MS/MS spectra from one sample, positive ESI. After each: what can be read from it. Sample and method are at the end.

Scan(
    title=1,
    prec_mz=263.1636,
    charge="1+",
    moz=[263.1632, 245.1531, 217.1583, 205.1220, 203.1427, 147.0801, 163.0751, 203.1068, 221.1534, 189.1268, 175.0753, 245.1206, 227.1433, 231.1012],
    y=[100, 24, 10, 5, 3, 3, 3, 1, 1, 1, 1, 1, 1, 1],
    ion=["C16H23O3+ (precursor)", "C16H21O2+", "C15H21O+", "C13H17O2+", "", "C10H11O+", "C10H11O2+", "", "", "", "C11H11O2+", "", "", ""]
)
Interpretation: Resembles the [M+H]+ spectrum of Carnosic acid (CC(C)c1cc2c(c(O)c1O)C1(C(=O)O)CCCC(C)(C)C1CC2, m/z 333.2060); the precursor differs by -C4H6O. 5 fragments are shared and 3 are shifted. Likely C16H22O3, observed as [M+H]+. The link is tentative. Eluted at 6.5 min.

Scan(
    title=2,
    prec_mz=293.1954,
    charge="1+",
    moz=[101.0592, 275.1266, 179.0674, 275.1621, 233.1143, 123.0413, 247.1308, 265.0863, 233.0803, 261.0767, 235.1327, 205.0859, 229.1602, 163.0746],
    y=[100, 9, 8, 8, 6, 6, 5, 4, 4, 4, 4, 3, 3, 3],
    ion=["C5H9O2+", "", "", "", "", "", "", "", "", "", "", "", "", ""]
)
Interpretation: Ion formula C14H29O6+; adduct and structure open. Confidence 0.98. Eluted at 5.6 min.

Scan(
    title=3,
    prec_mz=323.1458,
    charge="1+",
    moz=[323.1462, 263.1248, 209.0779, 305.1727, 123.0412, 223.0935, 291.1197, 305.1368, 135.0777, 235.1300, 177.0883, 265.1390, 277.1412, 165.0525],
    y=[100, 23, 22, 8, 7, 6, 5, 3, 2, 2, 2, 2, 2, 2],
    ion=["C15H24NaO6+ (precursor)", "C13H20NaO4+", "C9H14NaO4+", "", "C5H8NaO2+", "C10H16NaO4+", "C14H20NaO5+", "", "C7H12NaO+", "C12H20NaO3+", "C9H14NaO2+", "", "", "C7H10NaO3+"]
)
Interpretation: Ion C15H24NaO6+, likely [M+Na]+ of C15H24O6; structure open. Confidence 0.93. Eluted at 5.6 min.

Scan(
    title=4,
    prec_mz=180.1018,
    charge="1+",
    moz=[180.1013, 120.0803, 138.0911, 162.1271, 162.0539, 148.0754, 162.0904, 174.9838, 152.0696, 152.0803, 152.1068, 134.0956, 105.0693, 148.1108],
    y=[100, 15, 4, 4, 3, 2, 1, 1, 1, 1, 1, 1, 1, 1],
    ion=["C10H14NO2+ (precursor)", "C8H10N+", "C8H12NO+", "", "", "C9H10NO+", "C10H12NO+", "", "C8H10NO2+", "", "C9H14NO+", "C9H12N+", "C8H9+", ""]
)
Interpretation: Ion formula C10H14NO2+; adduct and structure open. Confidence 1.00. Eluted at 2.1 min.

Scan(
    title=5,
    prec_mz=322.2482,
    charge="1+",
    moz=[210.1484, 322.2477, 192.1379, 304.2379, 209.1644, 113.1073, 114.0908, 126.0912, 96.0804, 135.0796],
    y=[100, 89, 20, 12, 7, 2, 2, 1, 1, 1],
    ion=["C12H20NO2+", "C18H32N3O2+ (precursor)", "C12H18NO+", "C18H30N3O+", "C12H21N2O+", "", "", "", "", ""]
)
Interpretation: Ion C18H32N3O2+, likely [M+H]+ of C18H31N3O2; structure open. Confidence 0.76. Eluted at 5.5 min.

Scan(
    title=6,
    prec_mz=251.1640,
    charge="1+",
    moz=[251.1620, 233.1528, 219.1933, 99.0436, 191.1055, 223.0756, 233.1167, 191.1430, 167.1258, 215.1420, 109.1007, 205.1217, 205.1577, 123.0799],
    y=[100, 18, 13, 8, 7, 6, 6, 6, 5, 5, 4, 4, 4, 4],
    ion=["C15H23O3+ (precursor)", "C15H21O2+", "", "C5H7O2+", "C12H15O2+", "", "", "C13H19O+", "", "C15H19O+", "C8H13+", "C13H17O2+", "C14H21O+", "C8H11O+"]
)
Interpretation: Ion C15H23O3+, likely [M+H]+ of C15H22O3; structure open. Confidence 0.94. Eluted at 6.3 min.

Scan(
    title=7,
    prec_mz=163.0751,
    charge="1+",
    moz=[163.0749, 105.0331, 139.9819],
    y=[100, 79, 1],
    ion=["C10H11O2+ (precursor)", "C7H5O+", ""]
)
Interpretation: Ion C10H11O2+, likely [M+H]+ of C10H10O2; structure open. Confidence 0.90. Eluted at 6.6 min.
Possible structures for C10H10O2 [M+H]+ (probability): 0.34 Allyl benzoate, C=CCOC(=O)c1ccccc1; 0.09 Benzoylacetone, CC(=O)CC(=O)c1ccccc1; 0.57 other

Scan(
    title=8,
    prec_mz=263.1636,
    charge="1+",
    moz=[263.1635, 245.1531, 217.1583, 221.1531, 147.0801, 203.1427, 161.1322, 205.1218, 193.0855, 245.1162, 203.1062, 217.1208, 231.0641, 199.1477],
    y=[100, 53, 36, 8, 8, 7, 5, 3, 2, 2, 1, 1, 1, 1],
    ion=["C16H23O3+ (precursor)", "C16H21O2+", "C15H21O+", "C14H21O2+", "C10H11O+", "C14H19O+", "C12H17+", "C13H17O2+", "C11H13O3+", "", "", "", "", ""]
)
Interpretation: Ion formula C16H23O3+; adduct and structure open. Confidence 1.00. Eluted at 5.2 min.

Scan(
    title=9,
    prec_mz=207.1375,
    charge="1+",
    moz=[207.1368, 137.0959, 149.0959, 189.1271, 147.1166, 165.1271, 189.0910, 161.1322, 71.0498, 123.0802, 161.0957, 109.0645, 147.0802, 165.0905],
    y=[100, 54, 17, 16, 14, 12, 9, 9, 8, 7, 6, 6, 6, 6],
    ion=["C13H19O2+ (precursor)", "C9H13O+", "C10H13O+", "C13H17O+", "C11H15+", "C11H17O+", "", "C12H17+", "C4H7O+", "C8H11O+", "C11H13O+", "C7H9O+", "C10H11O+", "C10H13O2+"]
)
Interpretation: Ion formula C13H19O2+; adduct and structure open. Confidence 0.99. Eluted at 5.7 min.

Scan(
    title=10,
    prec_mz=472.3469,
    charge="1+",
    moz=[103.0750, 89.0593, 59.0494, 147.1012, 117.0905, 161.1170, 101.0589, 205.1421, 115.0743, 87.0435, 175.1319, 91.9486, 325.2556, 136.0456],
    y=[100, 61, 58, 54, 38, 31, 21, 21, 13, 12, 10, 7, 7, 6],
    ion=["C5H11O2+", "C4H9O2+", "C3H7O+", "C7H15O3+", "C6H13O2+", "C8H17O3+", "C5H9O2+", "C10H21O4+", "C6H11O2+", "C4H7O2+", "C9H19O3+", "", "", ""]
)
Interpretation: Ion C22H50NO9+, likely [M+NH4]+ of C22H46O9; structure open. Confidence 0.93. Eluted at 6.0 min.

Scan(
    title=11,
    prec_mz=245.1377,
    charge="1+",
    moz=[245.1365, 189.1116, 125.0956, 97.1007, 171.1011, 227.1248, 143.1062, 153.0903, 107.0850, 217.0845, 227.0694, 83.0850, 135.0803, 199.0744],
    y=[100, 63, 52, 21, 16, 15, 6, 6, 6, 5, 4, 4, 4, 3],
    ion=["C12H21O5+ (precursor)", "C9H17O4+", "C8H13O+", "C7H13+", "C9H15O3+", "", "C8H15O2+", "C9H13O2+", "C8H11+", "", "", "C6H11+", "C9H11O+", ""]
)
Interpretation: Ion formula C12H21O5+; adduct and structure open. Confidence 0.98. Eluted at 4.3 min.

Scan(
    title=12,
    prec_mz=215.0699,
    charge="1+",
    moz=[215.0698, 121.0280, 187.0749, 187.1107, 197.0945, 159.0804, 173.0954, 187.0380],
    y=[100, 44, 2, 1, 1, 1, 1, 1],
    ion=["C13H11O3+ (precursor)", "C7H5O2+", "C12H11O2+", "", "", "", "", ""]
)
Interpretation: Ion formula C13H11O3+; adduct and structure open. Confidence 1.00. Eluted at 4.8 min.

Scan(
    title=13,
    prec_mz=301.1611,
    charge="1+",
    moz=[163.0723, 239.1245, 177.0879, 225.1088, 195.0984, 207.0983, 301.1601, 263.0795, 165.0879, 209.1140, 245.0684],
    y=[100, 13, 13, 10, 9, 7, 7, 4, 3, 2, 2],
    ion=["C6H7N6+", "C9H15N6O2+", "", "C8H13N6O2+", "C7H11N6O+", "C8H11N6O+", "C11H21N6O4+ (precursor)", "", "", "", ""]
)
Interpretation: Ion C11H21N6O4+, likely [M+H]+ of C11H20N6O4; structure open. Confidence 0.94. Eluted at 4.3 min.
Possible structures (probability): 0.18 COCNc1nc(N(CO)COC)nc(N(CO)COC)n1 as [M+H-H2O]+; 0.07 COCNc1nc(NC(C)=O)nc(N(COC)COC)n1 as [M+H]+; 0.06 COCN(CO)c1nc(NCO)nc(N(COC)COC)n1 as [M+H-H2O]+; 0.04 COCNc1nc(N(C)COC)nc(N(C=O)COC)n1 as [M+H]+; 0.65 other

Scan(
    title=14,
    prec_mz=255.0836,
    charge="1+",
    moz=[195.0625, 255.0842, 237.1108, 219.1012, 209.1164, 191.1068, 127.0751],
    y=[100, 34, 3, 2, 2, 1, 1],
    ion=["C8H12NaO4+", "C10H16NaO6+ (precursor)", "", "", "", "", ""]
)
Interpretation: Ion C10H16NaO6+, likely [M+Na]+ of C10H16O6; structure open. Confidence 0.98. Eluted at 3.6 min.
Possible structures for C10H16O6 [M+Na]+ (probability): 0.09 4-acetyloxyoctanedioic acid, CC(=O)OC(CCCC(=O)O)CCC(=O)O; 0.04 3-(2-acetyloxypropan-2-yl)pentanedioic acid, CC(=O)OC(C)(C)C(CC(=O)O)CC(=O)O; 0.87 other

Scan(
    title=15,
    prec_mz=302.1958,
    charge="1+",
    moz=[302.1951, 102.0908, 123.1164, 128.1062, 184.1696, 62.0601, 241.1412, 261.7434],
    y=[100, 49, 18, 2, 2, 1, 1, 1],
    ion=["C15H28NO5+ (precursor)", "C5H12NO+", "C9H15+", "", "", "", "", ""]
)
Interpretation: Ion C15H28NO5+, likely [M+H]+ of C15H27NO5; structure open. Confidence 0.98. Eluted at 1.9 min.
Possible structures for C15H27NO5 [M+H]+ (probability): 0.62 CC1(C)CC(OC(=O)CCC(=O)O)CC(C)(C)N1CCO; 0.05 CC1(C)CC(O)CC(C)(C)N1CCOC(=O)CCC(=O)O; 0.04 CCON1C(C)(C)CC(OC(=O)CCC(=O)O)CC1(C)C; 0.03 CC(O)N1C(C)(C)CC(OC(=O)CCC(=O)O)CC1(C)C; 0.26 other

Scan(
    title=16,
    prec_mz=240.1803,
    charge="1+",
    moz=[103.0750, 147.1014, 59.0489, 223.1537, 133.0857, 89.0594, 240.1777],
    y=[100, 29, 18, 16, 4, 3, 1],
    ion=["C5H11O2+ (*CCOCCOC)", "C7H15O3+ (*CCOCCOCCOC)", "C3H7O+", "C10H23O5+", "", "", "C10H26NO5+ (precursor)"]
)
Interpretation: Best structure, with high confidence: Tetraglyme, COCCOCCOCCOCCOC (C10H22O5, [M+NH4]+). Confidence 0.98. Eluted at 3.5 min.
Possible structures for C10H22O5 [M+NH4]+ (probability): 0.98 Tetraglyme, COCCOCCOCCOCCOC; 0.02 other

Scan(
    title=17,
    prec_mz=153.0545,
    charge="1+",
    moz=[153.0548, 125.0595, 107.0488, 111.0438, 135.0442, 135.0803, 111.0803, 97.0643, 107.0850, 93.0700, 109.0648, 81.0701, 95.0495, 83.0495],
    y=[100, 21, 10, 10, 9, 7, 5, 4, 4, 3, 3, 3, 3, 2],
    ion=["C8H9O3+ (precursor)", "C7H9O2+", "C7H7O+", "C6H7O2+", "C8H7O2+", "", "", "C6H9O+", "", "", "C7H9O+", "C6H9+", "C6H7O+", "C5H7O+"]
)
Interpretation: Ion formula C8H9O3+; adduct and structure open. Confidence 1.00. Eluted at 1.4 min.

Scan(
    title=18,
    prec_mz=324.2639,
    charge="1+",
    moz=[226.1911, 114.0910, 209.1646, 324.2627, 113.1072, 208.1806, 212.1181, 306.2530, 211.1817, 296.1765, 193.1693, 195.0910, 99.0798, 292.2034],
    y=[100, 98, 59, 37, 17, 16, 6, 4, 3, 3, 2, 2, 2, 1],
    ion=["C12H24N3O+", "C6H12NO+", "C12H21N2O+", "C18H34N3O2+ (precursor)", "C6H13N2+", "C12H22N3+", "", "C18H32N3O+", "", "", "", "", "", ""]
)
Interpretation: Ion C18H34N3O2+, likely [M+H]+ of C18H33N3O2; structure open. Confidence 0.76. Eluted at 6.2 min.
Possible structures for C18H33N3O2 [M+H]+ (probability): 0.10 CCCCCC(=O)NCCCCCC(=O)NCCCCCC#N (in silico); 0.90 other

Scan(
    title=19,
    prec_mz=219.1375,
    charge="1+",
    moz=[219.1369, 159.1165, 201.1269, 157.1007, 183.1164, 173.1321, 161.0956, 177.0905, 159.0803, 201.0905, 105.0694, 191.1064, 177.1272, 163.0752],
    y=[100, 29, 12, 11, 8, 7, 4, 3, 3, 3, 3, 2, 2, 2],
    ion=["C14H19O2+ (precursor)", "C12H15+", "C14H17O+", "C12H13+", "C14H15+", "C13H17+", "C11H13O+", "C11H13O2+", "C11H11O+", "", "C8H9+", "C12H15O2+", "C12H17O+", "C10H11O2+"]
)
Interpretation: Ion formula C14H19O2+; adduct and structure open. Confidence 1.00. Eluted at 6.1 min.

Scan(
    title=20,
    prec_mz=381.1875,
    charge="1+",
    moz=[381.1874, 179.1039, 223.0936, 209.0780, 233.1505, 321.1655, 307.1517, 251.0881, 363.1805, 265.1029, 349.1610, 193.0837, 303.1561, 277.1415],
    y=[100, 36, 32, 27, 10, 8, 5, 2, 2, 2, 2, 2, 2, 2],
    ion=["C18H30NaO7+ (precursor)", "C9H16NaO2+", "C10H16NaO4+", "C9H14NaO4+", "C13H22NaO2+", "C16H26NaO5+", "", "C11H16NaO5+", "", "C12H18NaO5+", "C17H26NaO6+", "C9H14NaO3+", "C16H24NaO4+", ""]
)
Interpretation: Ion C18H30NaO7+, likely [M+Na]+ of C18H30O7; structure open. Confidence 0.96. Eluted at 6.3 min.

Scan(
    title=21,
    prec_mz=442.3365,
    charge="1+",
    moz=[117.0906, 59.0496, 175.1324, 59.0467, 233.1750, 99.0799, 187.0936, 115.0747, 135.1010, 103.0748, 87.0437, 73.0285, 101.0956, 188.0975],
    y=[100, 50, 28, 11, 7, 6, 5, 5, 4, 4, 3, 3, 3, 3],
    ion=["C6H13O2+", "C3H7O+", "C9H19O3+", "", "C12H25O4+", "C6H11O+", "", "C6H11O2+", "", "", "", "", "", ""]
)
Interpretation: PPG (7), CC(O)COC(C)COC(C)COC(C)COC(C)COC(C)COC(C)CO or a close isomer (C21H44O8, [M+NH4]+). Confidence 0.90. Eluted at 6.4 min.
Possible structures for C21H44O8 [M+NH4]+ (probability): 0.50 PPG (7), CC(O)COC(C)COC(C)COC(C)COC(C)COC(C)COC(C)CO; 0.06 CC(O)COCC(C)OCC(C)OCC(C)OCC(C)OCC(C)OCC(C)O; 0.44 other

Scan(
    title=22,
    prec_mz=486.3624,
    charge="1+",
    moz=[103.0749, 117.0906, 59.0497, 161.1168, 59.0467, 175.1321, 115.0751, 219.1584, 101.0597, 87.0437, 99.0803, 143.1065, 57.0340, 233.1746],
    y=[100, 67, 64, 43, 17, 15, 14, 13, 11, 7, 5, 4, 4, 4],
    ion=["C5H11O2+", "C6H13O2+", "C3H7O+", "C8H17O3+", "", "C9H19O3+", "C6H11O2+", "C11H23O4+", "C5H9O2+", "C4H7O2+", "C6H11O+", "", "", ""]
)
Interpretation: Ion C23H52NO9+, likely [M+NH4]+ of C23H48O9; structure open. Confidence 0.99. Eluted at 6.5 min.

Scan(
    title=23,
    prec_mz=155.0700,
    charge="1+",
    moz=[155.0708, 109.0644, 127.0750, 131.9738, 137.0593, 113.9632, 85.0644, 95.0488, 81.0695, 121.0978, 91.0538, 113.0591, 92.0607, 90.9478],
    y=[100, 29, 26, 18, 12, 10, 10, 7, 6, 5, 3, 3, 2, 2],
    ion=["C8H11O3+ (precursor)", "C7H9O+", "C7H11O2+", "", "C8H9O2+", "", "C5H9O+", "C6H7O+", "C6H9+", "", "C7H7+", "C6H9O2+", "", ""]
)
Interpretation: Ion formula C8H11O3+; adduct and structure open. Confidence 0.99. Eluted at 2.1 min.

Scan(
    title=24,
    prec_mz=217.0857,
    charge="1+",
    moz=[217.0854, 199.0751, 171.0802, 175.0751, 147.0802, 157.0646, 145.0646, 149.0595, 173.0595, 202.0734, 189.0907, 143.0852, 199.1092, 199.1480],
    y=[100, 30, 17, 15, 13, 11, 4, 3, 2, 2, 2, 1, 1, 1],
    ion=["C13H13O3+ (precursor)", "C13H11O2+", "C12H11O+", "C11H11O2+", "C10H11O+", "C11H9O+", "C10H9O+", "C9H9O2+", "C11H9O2+", "", "C12H13O2+", "C11H11+", "", ""]
)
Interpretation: Ion formula C13H13O3+; adduct and structure open. Confidence 1.00. Eluted at 6.2 min.

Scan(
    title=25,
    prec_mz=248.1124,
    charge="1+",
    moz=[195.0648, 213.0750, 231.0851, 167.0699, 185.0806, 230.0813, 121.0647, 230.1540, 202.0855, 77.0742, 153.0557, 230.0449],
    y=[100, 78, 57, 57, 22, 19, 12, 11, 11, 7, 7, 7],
    ion=["C10H11O4+", "C10H13O5+", "C10H15O6+", "C9H11O3+", "C9H13O4+", "", "C8H9O+", "", "", "", "", ""]
)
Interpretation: Ion C10H18NO6+, likely [M+NH4]+ of C10H14O6; structure open. Confidence 0.90. Eluted at 2.2 min.

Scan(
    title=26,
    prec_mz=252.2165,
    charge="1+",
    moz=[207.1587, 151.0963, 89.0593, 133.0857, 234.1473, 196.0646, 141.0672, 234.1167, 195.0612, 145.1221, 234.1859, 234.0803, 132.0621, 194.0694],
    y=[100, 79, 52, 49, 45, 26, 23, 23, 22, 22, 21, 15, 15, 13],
    ion=["C10H23O4+", "C6H15O4+", "C4H9O2+", "C6H13O3+", "", "", "", "", "", "", "", "", "", ""]
)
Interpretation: Ion C12H30NO4+, likely [M+NH4]+ of C12H26O4; structure open. Confidence 0.93. Eluted at 4.8 min.

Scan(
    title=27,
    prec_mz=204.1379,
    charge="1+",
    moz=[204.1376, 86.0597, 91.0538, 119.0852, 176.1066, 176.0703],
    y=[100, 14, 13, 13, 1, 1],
    ion=["C13H18NO+ (precursor)", "C4H8NO+", "C7H7+", "C9H11+", "C11H14NO+", ""]
)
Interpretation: Ion formula C13H18NO+; adduct and structure open. Confidence 1.00. Eluted at 5.8 min.
Possible structures for C13H19NO2 [M+H-H2O]+ (probability): 0.11 4-(1-phenylpropan-2-ylamino)butanoic acid, CC(Cc1ccccc1)NCCCC(=O)O (in silico); 0.89 other

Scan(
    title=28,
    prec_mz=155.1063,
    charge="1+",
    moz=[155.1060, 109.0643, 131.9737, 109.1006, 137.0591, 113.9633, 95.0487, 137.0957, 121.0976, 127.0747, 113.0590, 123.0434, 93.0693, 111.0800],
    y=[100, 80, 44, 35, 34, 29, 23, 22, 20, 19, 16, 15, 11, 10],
    ion=["C9H15O2+ (precursor)", "C7H9O+", "", "C8H13+", "", "", "C6H7O+", "C9H13O+", "", "C7H11O2+", "C6H9O2+", "", "C7H9+", "C7H11O+"]
)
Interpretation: Ion formula C9H15O2+; adduct and structure open. Confidence 0.99. Eluted at 3.8 min.

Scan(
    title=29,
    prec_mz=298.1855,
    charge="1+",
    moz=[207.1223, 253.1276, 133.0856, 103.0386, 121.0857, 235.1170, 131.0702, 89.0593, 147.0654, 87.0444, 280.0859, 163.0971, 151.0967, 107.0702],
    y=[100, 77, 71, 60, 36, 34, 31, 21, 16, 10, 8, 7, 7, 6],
    ion=["C9H19O5+", "C10H21O7+", "C6H13O3+", "C4H7O3+", "C5H13O3+", "C10H19O6+", "C6H11O3+", "C4H9O2+", "C6H11O4+", "C4H7O2+", "", "", "C6H15O4+", "C4H11O3+"]
)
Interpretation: Ion C12H28NO7+, likely [M+NH4]+ of C12H24O7; structure open. Confidence 0.97. Eluted at 2.3 min.
Possible structures for C12H24O7 [M+NH4]+ (probability): 0.48 CCOC(=O)COCCOCCOCCOCCO; 0.52 other

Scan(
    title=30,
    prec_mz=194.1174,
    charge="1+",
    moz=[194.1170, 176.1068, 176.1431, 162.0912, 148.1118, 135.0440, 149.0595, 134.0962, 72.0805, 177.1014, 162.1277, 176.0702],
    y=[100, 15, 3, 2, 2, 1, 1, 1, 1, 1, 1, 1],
    ion=["C11H16NO2+ (precursor)", "C11H14NO+", "", "C10H12NO+", "C10H14N+", "C8H7O2+", "C9H9O2+", "C9H12N+", "C4H10N+", "", "", ""]
)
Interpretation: Ion C11H16NO2+, likely [M+H]+ of C11H15NO2; structure open. Confidence 0.82. Eluted at 0.6 min.

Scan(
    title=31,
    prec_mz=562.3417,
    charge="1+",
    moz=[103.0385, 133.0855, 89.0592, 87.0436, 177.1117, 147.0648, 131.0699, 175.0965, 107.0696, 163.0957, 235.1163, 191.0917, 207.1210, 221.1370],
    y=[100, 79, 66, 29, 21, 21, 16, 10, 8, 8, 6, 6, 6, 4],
    ion=["C4H7O3+", "C6H13O3+", "C4H9O2+", "C4H7O2+", "C8H17O4+", "C6H11O4+", "C6H11O3+", "C8H15O4+", "C4H11O3+", "C7H15O4+", "C10H19O6+", "C8H15O5+", "", "C10H21O5+"]
)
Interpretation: Ion C24H52NO13+, likely [M+NH4]+ of C24H48O13; structure open. Class: Carboxylic acids and derivatives. Confidence 0.99. Eluted at 3.9 min.
Possible structures for C24H48O13 [M+NH4]+ (probability): 0.19 CCOC(=O)COCCOCCOCCOCCOCCOCCOCCOCCOCCOCCO (in silico); 0.03 COC(=O)CCOCCOCCOCCOCCOCCOCCOCCOCCOCCOCCO; 0.78 other

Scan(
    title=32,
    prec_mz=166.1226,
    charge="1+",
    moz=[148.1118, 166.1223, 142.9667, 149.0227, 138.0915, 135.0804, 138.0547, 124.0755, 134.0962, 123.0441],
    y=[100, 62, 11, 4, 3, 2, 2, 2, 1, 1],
    ion=["C10H14N+", "C10H16NO+ (precursor)", "", "", "", "", "", "", "", ""]
)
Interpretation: Ion formula C10H16NO+; adduct and structure open. Confidence 1.00. Eluted at 1.4 min.

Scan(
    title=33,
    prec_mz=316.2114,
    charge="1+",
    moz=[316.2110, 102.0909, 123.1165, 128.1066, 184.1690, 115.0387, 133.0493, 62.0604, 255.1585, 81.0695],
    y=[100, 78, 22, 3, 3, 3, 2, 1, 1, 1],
    ion=["C16H30NO5+ (precursor)", "C5H12NO+", "C9H15+", "C7H14NO+", "", "", "", "", "", ""]
)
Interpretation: Ion C16H30NO5+, likely [M+H]+ of C16H29NO5; structure open. Confidence 0.91. Eluted at 2.9 min.
Possible structures for C16H29NO5 [M+H]+ (probability): 0.09 COC(=O)CCC(=O)OCCN1C(C)(C)CC(O)CC1(C)C; 0.03 CC1(C)CC(OC(=O)CCCC(=O)O)CC(C)(C)N1CCO (in silico); 0.03 COC(=O)CCC(=O)OC1CC(C)(C)N(CCO)C(C)(C)C1 (in silico); 0.85 other

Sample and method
Source given for the study: environmental samples
Acquired on: LTQ Orbitrap Elite
Latitude and longitude as deposited: 32.63 N, 117.14 W
Method: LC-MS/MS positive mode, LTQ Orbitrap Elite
Material: aerosol
Setting: coastal air
Data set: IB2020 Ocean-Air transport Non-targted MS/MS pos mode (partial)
